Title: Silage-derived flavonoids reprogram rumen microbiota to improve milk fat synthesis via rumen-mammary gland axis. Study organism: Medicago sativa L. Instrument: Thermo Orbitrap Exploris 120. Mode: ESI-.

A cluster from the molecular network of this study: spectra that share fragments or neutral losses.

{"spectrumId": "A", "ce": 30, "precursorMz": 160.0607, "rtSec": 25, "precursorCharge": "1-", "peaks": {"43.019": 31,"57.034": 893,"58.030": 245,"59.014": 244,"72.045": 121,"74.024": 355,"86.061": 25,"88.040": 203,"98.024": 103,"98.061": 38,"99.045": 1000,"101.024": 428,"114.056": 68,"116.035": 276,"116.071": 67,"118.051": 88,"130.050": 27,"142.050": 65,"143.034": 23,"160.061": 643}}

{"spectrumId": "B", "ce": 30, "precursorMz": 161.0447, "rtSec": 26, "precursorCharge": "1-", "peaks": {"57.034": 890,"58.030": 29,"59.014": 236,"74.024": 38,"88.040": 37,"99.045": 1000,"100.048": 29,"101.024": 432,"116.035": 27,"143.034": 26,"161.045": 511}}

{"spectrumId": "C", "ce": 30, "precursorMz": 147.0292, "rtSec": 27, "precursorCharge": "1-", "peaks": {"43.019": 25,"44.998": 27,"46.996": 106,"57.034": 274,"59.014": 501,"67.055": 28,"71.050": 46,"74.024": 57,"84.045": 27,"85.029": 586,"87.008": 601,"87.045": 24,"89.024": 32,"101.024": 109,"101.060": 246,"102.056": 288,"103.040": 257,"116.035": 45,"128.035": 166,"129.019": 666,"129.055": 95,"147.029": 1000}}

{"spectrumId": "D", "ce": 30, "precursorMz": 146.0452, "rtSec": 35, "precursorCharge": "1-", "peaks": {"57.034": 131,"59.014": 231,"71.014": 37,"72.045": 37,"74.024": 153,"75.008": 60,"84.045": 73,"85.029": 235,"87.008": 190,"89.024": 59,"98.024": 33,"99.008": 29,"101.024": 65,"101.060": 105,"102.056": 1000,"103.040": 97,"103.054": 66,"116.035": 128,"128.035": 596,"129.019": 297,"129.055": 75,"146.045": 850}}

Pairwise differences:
B vs A: delta m/z 0.984, +O -HN
B vs C: delta m/z 14.016, +CH2
C vs D: delta m/z 0.984, +O -HN

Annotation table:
B: Putatively Meglutol (C6H10O5, [M-H]-): CC(O)(CC(=O)O)CC(=O)O
A: Level 3: related to the [M-H]- ion of Meglutol, CC(O)(CC(=O)O)CC(=O)O, with +HN -O (-0.9840 Da). Formula C6H11NO4, [M-H]-. Likely change: O replaced by NH (such as acid to amide). The formula is firmer than the structure.
C: The ion is C5H7O5-. Class: Fatty Acyls.
D: The ion is C5H8NO4-. Possibly formed in the source. Confidence 1.00.
